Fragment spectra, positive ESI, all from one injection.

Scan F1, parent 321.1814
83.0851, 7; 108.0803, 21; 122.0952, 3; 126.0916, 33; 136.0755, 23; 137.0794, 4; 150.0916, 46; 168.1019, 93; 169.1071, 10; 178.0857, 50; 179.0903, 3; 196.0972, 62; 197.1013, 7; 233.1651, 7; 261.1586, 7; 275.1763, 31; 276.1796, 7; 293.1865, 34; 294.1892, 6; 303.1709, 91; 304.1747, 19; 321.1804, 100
C17H25N2O4+; most likely C17H24N2O4 as [M+H]+. No structure assigned. It comes off at 3.5 min.
Peaks: 83.0851: C6H11+ | 108.0803: C7H10N+ | 126.0916: C7H12NO+ (C10H13NO3 lost) | 136.0755: C8H10NO+ (C9H15NO3 lost) | 150.0916: C9H12NO+ (C8H13NO3 lost) | 168.1019: C9H14NO2+ (C8H11NO2 lost) | 178.0857: C10H12NO2+ (C7H13NO2 lost) | 196.0972: C10H14NO3+ (C7H11NO lost) | 233.1651: C14H21N2O+ (C3H4O3 lost) | 261.1586: C15H21N2O2+ (C2H4O2 lost) | 275.1763: C16H23N2O2+ (CH2O2 lost) | 293.1865: C16H25N2O3+ (CO lost) | 303.1709: C17H23N2O3+ (H2O lost) | 321.1804: C17H25N2O4+ (precursor)

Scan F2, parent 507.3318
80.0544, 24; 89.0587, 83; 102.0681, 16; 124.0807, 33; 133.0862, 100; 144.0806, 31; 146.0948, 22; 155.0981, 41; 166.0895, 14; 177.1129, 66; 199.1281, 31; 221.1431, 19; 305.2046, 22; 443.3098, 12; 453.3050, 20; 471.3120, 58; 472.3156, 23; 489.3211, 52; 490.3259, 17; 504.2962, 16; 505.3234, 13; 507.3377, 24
Ion formula C29H47O7+; adduct and structure open. It comes off at 3.8 min.
Peaks: 471.3120: C29H43O5+ (2 H2O lost) | 489.3211: C29H45O6+ (H2O lost)

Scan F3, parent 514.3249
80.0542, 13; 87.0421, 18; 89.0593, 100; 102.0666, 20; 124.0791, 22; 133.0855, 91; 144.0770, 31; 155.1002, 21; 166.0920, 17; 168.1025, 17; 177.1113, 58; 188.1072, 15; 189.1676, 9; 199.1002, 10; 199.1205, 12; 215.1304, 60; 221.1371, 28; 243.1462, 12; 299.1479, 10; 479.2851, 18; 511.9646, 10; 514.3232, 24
Ion formula C23H48NO11+; adduct and structure open. It comes off at 3.8 min.
Peaks: 89.0593: C4H9O2+ | 133.0855: C6H13O3+ | 168.1025: C9H14NO2+ | 177.1113: C8H17O4+ | 188.1072: C12H14NO+ | 215.1304: C14H17NO+• | 221.1371: C10H21O5+ | 479.2851: C23H43O10+ (H2O + NH3 lost) | 514.3232: C23H48NO11+ (precursor)

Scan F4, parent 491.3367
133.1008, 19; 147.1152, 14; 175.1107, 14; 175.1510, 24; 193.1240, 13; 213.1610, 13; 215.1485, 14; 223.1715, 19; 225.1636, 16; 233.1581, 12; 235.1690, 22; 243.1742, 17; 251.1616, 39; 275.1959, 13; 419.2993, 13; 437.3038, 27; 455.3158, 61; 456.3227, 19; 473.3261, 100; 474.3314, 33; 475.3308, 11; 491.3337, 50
Ion formula C29H47O6+; adduct and structure open. It comes off at 3.9 min.
Peaks: 133.1008: C10H13+ | 175.1107: C12H15O+ | 225.1636: C17H21+ | 235.1690: C15H23O2+ | 243.1742: C17H23O+ | 437.3038: C29H41O3+ (3 H2O lost) | 455.3158: C29H43O4+ (2 H2O lost) | 456.3227: C29H44O4+• | 473.3261: C29H45O5+ (H2O lost) | 491.3337: C29H47O6+ (precursor)

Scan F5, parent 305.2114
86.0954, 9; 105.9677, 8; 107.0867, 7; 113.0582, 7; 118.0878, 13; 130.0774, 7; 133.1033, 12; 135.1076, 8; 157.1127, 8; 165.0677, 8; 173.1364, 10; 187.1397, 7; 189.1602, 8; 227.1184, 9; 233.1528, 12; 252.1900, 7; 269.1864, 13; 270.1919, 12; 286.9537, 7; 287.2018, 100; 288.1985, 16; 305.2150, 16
Ion formula C19H29O3+; adduct and structure open. It comes off at 4.0 min.
Peaks: 233.1528: C15H21O2+ (C4H8O lost) | 287.2018: C19H27O2+ (H2O lost)
Chance of each structure for C19H28O3 [M+H]+: 11-Ketoandrosterone, CC12CC(=O)C3C(CCC4CC(O)CCC43C)C1CCC2=O, p=0.10 | 7a hydroxy dhea, CC12CCC3C(C(O)C=C4CC(O)CCC43C)C1CCC2=O, p=0.08 | none of these, p=0.82

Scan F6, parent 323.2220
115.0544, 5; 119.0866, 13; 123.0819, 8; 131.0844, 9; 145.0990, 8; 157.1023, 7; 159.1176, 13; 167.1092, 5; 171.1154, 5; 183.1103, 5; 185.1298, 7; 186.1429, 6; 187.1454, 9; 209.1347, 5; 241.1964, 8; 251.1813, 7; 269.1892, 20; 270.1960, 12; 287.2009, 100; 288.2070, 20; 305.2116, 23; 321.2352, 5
Ion formula C19H31O4+; adduct and structure open. It comes off at 4.0 min.
Peaks: 115.0544: C9H7+ | 159.1176: C12H15+ (C7H16O4 lost) | 241.1964: C18H25+ (CH6O4 lost) | 269.1892: C19H25O+ (3 H2O lost) | 270.1960: C19H26O+• | 287.2009: C19H27O2+ (2 H2O lost) | 305.2116: C19H29O3+ (H2O lost)

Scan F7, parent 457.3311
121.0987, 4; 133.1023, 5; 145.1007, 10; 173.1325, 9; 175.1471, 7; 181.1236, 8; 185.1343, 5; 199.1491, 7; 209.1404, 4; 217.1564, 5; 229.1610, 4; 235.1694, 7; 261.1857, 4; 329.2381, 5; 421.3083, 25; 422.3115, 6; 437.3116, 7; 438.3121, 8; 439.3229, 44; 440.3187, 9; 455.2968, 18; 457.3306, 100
Ion formula C29H45O4+; adduct and structure open. It comes off at 4.2 min.
Peaks: 145.1007: C11H13+ | 173.1325: C13H17+ | 175.1471: C13H19+ | 199.1491: C15H19+ | 235.1694: C15H23O2+ | 261.1857: C17H25O2+ (C12H20O2 lost) | 421.3083: C29H41O2+ (2 H2O lost) | 438.3121: C29H42O3+• | 439.3229: C29H43O3+ (H2O lost) | 457.3306: C29H45O4+ (precursor)

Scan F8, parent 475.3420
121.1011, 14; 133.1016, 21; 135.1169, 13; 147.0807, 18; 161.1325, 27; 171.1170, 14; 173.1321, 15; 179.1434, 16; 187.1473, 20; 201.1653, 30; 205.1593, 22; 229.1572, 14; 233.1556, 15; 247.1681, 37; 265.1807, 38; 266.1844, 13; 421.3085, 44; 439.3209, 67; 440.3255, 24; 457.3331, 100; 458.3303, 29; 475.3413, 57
Ion formula probably C29H47O5+. It comes off at 4.2 min.
Peaks: 121.1011: C9H13+ | 133.1016: C10H13+ | 135.1169: C10H15+ | 147.0807: C10H11O+ | 161.1325: C12H17+ | 171.1170: C13H15+ | 173.1321: C13H17+ | 179.1434: C12H19O+ | 187.1473: C14H19+ | 205.1593: C14H21O+ | 229.1572: C16H21O+ | 247.1681: C16H23O2+ | 265.1807: C16H25O3+ | 421.3085: C29H41O2+ (3 H2O lost) | 439.3209: C29H43O3+ (2 H2O lost) | 457.3331: C29H45O4+ (H2O lost) | 475.3413: C29H47O5+ (precursor)

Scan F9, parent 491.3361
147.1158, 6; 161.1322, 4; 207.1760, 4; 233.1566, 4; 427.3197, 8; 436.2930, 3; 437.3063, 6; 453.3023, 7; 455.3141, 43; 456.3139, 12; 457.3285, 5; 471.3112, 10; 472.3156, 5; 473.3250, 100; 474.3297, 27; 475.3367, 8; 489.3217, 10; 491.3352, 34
Ion formula C29H47O6+; adduct and structure open. It comes off at 4.3 min.
Peaks: 147.1158: C11H15+ | 161.1322: C12H17+ | 427.3197: C28H43O3+ (CH2O2 + H2O lost) | 437.3063: C29H41O3+ (3 H2O lost) | 455.3141: C29H43O4+ (2 H2O lost) | 473.3250: C29H45O5+ (H2O lost) | 491.3352: C29H47O6+ (precursor)

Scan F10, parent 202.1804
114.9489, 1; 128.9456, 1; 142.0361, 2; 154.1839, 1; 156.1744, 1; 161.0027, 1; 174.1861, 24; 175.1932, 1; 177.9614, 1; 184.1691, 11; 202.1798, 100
C11H24NO2+; most likely C11H23NO2 as [M+H]+. No structure assigned. It comes off at 4.3 min.
Peaks: 156.1744: C10H22N+ (CH2O2 lost) | 174.1861: C10H24NO+ (CO lost) | 184.1691: C11H22NO+ (H2O lost) | 202.1798: C11H24NO2+ (precursor)
Chance of each structure for C11H23NO2 [M+H]+: CCCCCCCCN(C=O)CCO (in silico), p=0.18 | none of these, p=0.82

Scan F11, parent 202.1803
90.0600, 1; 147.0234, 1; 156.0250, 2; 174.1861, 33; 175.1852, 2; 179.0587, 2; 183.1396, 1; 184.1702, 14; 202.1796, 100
C11H24NO2+; most likely C11H23NO2 as [M+H]+. No structure assigned. It comes off at 4.4 min.
Peaks: 174.1861: C10H24NO+ (CO lost) | 184.1702: C11H22NO+ (H2O lost) | 202.1796: C11H24NO2+ (precursor)
Chance of each structure for C11H23NO2 [M+H]+: CCCCCCCCN(C=O)CCO (in silico), p=0.18 | none of these, p=0.82

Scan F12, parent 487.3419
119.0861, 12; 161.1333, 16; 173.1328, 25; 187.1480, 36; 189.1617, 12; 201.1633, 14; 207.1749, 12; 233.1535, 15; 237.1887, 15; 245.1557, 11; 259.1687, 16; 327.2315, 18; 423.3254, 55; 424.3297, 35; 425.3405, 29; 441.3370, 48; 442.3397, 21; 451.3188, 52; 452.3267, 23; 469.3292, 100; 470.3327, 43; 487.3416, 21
Ion formula C30H47O5+; adduct and structure open. It comes off at 4.5 min.
Peaks: 119.0861: C9H11+ | 161.1333: C12H17+ | 173.1328: C13H17+ | 187.1480: C14H19+ | 201.1633: C15H21+ | 207.1749: C14H23O+ | 233.1535: C15H21O2+ | 259.1687: C17H23O2+ | 327.2315: C22H31O2+ (C8H16O3 lost) | 423.3254: C29H43O2+ (CH2O2 + H2O lost) | 425.3405: C29H45O2+ (CH2O3 lost) | 441.3370: C29H45O3+ (CH2O2 lost) | 451.3188: C30H43O3+ (2 H2O lost) | 452.3267: C30H44O3+• | 469.3292: C30H45O4+ (H2O lost) | 487.3416: C30H47O5+ (precursor)

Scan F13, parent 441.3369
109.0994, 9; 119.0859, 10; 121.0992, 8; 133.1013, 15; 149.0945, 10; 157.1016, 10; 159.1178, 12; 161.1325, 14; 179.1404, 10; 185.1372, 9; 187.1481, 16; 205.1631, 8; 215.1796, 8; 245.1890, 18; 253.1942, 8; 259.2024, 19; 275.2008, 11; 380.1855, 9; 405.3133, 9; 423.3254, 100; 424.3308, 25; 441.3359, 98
Ion formula probably C29H45O3+. It comes off at 4.6 min.
Peaks: 119.0859: C9H11+ | 133.1013: C10H13+ | 157.1016: C12H13+ | 159.1178: C12H15+ | 161.1325: C12H17+ | 187.1481: C14H19+ | 215.1796: C16H23+ | 245.1890: C17H25O+ (C12H20O2 lost) | 253.1942: C19H25+ (C10H20O3 lost) | 275.2008: C18H27O2+ (C11H18O lost) | 405.3133: C29H41O+ (2 H2O lost) | 423.3254: C29H43O2+ (H2O lost) | 441.3359: C29H45O3+ (precursor)

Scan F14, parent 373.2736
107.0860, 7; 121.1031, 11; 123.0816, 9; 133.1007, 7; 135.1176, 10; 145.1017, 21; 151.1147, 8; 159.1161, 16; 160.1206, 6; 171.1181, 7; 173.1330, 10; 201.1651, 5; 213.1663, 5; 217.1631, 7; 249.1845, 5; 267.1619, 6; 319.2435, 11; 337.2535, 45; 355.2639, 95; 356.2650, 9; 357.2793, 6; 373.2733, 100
Ion formula C24H37O3+; adduct and structure open. It comes off at 4.9 min.
Peaks: 107.0860: C8H11+ | 133.1007: C10H13+ | 135.1176: C10H15+ | 145.1017: C11H13+ | 159.1161: C12H15+ | 173.1330: C13H17+ | 249.1845: C16H25O2+ (C8H12O lost) | 319.2435: C24H31+ (3 H2O lost) | 337.2535: C24H33O+ (2 H2O lost) | 355.2639: C24H35O2+ (H2O lost) | 373.2733: C24H37O3+ (precursor)

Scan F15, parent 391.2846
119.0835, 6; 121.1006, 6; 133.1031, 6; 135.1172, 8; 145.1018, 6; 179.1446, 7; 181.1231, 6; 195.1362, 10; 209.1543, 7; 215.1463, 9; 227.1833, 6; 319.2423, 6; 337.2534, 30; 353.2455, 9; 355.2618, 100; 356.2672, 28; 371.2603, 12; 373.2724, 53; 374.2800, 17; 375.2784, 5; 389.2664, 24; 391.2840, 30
Formula C24H38O4, ion [M+H]+. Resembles 3a,7k-chenodeoxy-cholic-acid (C1CC2(C)C(CC(=O)C3C2CCC2(C)C(C(C)CCC(=O)O)CCC32)CC1O) but not peak for peak; possibly an isomer. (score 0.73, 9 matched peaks). It comes off at 4.9 min.
Peaks: 319.2423: C24H31+ (H8O4 lost) | 337.2534: C24H33O+ (3 H2O lost) | 355.2618: C24H35O2+ (2 H2O lost) | 373.2724: C24H37O3+ (H2O lost) | 374.2800: C24H38O3+• | 391.2840: C24H39O4+ (precursor)

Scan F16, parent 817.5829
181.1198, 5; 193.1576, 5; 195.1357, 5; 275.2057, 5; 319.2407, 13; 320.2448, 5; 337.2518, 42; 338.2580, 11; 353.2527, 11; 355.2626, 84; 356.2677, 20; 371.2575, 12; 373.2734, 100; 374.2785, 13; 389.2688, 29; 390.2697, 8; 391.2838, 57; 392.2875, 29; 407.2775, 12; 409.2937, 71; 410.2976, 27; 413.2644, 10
Ion formula C48H81O10+; adduct and structure open. It comes off at 4.9 min.
Peaks: 193.1576: C13H21O+ | 319.2407: C24H31+ | 337.2518: C24H33O+ | 353.2527: C17H37O7+ | 355.2626: C24H35O2+ | 371.2575: C24H35O3+ | 373.2734: C24H37O3+ | 389.2688: C24H37O4+ | 391.2838: C24H39O4+ | 407.2775: C24H39O5+ | 409.2937: C24H41O5+

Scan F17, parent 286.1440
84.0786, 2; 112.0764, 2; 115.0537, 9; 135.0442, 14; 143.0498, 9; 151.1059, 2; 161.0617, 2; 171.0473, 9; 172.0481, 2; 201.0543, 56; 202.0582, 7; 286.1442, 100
Ion formula C17H20NO3+; adduct and structure open. Likely class: Benzodioxoles. It comes off at 4.9 min.
Peaks: 112.0764: C6H10NO+ (C11H10O2 lost) | 115.0537: C9H7+ (C8H13NO3 lost) | 135.0442: C8H7O2+ (C9H13NO lost) | 143.0498: C10H7O+ (C7H13NO2 lost) | 201.0543: C12H9O3+ (C5H11N lost) | 286.1442: C17H20NO3+ (precursor)

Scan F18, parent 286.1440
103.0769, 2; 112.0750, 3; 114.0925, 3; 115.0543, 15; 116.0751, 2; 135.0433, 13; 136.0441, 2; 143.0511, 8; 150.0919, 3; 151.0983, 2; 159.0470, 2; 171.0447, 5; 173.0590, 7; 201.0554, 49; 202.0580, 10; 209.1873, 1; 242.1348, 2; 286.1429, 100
Tentative: Piperine (C17H19NO3, [M+H]+), O=C(C=CC=Cc1ccc2c(c1)OCO2)N1CCCCC1, or a close isomer. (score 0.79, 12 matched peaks). It comes off at 5.0 min.
Peaks: 112.0750: C6H10NO+ (C11H10O2 lost) | 115.0543: C9H7+ (C8H13NO3 lost) | 135.0433: C8H7O2+ (C9H13NO lost) | 150.0919: C9H12NO+ (C8H8O2 lost) | 171.0447: C11H7O2+ (C6H13NO lost) | 173.0590: C11H9O2+ (C6H11NO lost) | 201.0554: C12H9O3+ (C5H11N lost) | 286.1429: C17H20NO3+ (precursor)

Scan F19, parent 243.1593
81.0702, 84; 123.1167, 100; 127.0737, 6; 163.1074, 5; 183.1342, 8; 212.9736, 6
C13H23O4+; most likely C13H22O4 as [M+H]+. No structure assigned. It comes off at 5.0 min.
Peaks: 81.0702: C6H9+ (C7H14O4 lost) | 123.1167: C9H15+ (C4H8O4 lost)

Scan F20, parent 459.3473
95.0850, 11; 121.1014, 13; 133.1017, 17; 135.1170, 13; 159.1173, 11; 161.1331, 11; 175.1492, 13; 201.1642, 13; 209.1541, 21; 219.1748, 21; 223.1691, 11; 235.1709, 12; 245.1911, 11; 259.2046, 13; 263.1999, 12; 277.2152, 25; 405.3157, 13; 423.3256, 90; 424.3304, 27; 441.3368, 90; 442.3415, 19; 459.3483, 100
Ion formula C29H47O4+; adduct and structure open. It comes off at 5.0 min.
Peaks: 95.0850: C7H11+ | 121.1014: C9H13+ | 133.1017: C10H13+ | 135.1170: C10H15+ | 159.1173: C12H15+ | 161.1331: C12H17+ | 175.1492: C13H19+ | 201.1642: C15H21+ | 209.1541: C13H21O2+ | 219.1748: C15H23O+ | 223.1691: C14H23O2+ | 245.1911: C17H25O+ | 259.2046: C18H27O+ | 263.1999: C17H27O2+ (C12H20O2 lost) | 277.2152: C18H29O2+ (C11H18O2 lost) | 405.3157: C29H41O+ (3 H2O lost) | 423.3256: C29H43O2+ (2 H2O lost) | 441.3368: C29H45O3+ (H2O lost) | 459.3483: C29H47O4+ (precursor)

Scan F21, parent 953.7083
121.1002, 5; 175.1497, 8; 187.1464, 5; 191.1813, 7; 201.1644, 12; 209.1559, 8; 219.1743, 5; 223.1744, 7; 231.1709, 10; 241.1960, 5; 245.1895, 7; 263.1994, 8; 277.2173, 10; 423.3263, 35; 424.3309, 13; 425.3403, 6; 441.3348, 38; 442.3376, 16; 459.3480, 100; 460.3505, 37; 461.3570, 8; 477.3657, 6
Ion formula C58H97O10+; adduct and structure open. It comes off at 5.0 min.
Peaks: 121.1002: C9H13+ | 201.1644: C15H21+ | 219.1743: C15H23O+ | 241.1960: C18H25+ | 245.1895: C17H25O+ | 263.1994: C17H27O2+ | 277.2173: C18H29O2+ | 423.3263: C29H43O2+ | 425.3403: C29H45O2+ | 441.3348: C29H45O3+ | 459.3480: C29H47O4+

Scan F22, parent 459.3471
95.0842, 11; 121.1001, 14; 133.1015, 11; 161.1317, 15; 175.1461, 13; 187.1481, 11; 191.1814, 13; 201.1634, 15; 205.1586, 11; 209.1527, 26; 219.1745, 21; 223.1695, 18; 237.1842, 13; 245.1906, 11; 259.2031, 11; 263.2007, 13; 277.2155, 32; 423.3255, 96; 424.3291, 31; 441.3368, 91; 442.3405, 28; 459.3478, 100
Ion formula C29H47O4+; adduct and structure open. It comes off at 5.1 min.
Peaks: 121.1001: C9H13+ | 133.1015: C10H13+ | 161.1317: C12H17+ | 187.1481: C14H19+ | 201.1634: C15H21+ | 205.1586: C14H21O+ | 209.1527: C13H21O2+ | 219.1745: C15H23O+ | 223.1695: C14H23O2+ | 237.1842: C15H25O2+ | 245.1906: C17H25O+ | 263.2007: C17H27O2+ (C12H20O2 lost) | 277.2155: C18H29O2+ (C11H18O2 lost) | 423.3255: C29H43O2+ (2 H2O lost) | 441.3368: C29H45O3+ (H2O lost) | 459.3478: C29H47O4+ (precursor)

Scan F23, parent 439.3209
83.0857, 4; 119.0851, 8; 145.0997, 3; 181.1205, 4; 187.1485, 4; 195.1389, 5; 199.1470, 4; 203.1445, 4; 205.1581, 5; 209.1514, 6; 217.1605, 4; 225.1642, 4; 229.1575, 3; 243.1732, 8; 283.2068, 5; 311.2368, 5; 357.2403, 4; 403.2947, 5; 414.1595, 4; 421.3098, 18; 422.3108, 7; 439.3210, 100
Ion formula C29H43O3+; adduct and structure open. It comes off at 5.1 min.
Peaks: 83.0857: C6H11+ | 119.0851: C9H11+ | 187.1485: C14H19+ | 195.1389: C12H19O2+ | 199.1470: C15H19+ | 205.1581: C14H21O+ | 225.1642: C17H21+ | 229.1575: C16H21O+ | 243.1732: C17H23O+ (C12H20O2 lost) | 283.2068: C20H27O+ (C9H16O2 lost) | 311.2368: C22H31O+ (C7H12O2 lost) | 357.2403: C23H33O3+ (C6H10 lost) | 421.3098: C29H41O2+ (H2O lost) | 439.3210: C29H43O3+ (precursor)

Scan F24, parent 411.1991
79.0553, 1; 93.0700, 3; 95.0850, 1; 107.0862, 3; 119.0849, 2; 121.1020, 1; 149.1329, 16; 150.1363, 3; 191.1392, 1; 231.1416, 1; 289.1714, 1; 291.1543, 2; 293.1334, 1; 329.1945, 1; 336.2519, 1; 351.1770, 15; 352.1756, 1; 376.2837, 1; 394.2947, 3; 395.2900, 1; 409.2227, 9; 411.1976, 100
C19H32NaO8+; most likely C19H32O8 as [M+Na]+. No structure assigned. It comes off at 5.2 min.
Peaks: 93.0700: C7H9+ | 95.0850: C7H11+ | 107.0862: C8H11+ | 119.0849: C9H11+ | 121.1020: C9H13+ | 149.1329: C11H17+ | 351.1770: C17H28NaO6+ (C2H4O2 lost) | 411.1976: C19H32NaO8+ (precursor)

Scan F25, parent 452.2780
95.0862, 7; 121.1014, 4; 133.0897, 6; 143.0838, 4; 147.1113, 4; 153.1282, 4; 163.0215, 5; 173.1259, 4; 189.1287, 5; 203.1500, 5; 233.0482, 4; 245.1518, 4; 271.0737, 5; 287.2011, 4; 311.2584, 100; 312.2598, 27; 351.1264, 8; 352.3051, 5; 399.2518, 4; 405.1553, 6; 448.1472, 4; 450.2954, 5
[M+H]+ of LPE 16:1, C21H42NO7P (rule-based lipid annotation). It comes off at 5.3 min.
Peaks: 95.0862: C7H11+ | 121.1014: C9H13+ | 153.1282: C10H17O+ | 311.2584: C19H35O3+ (C2H8NO4P lost)

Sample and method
Organism: Homo sapiens
Mass spectrometer: maXis
Study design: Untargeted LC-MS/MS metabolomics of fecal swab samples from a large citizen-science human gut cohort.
Clinical group: unhealthy (not otherwise specified)
Extract: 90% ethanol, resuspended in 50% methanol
Material: feces
Study: AmericanGut3K dataset
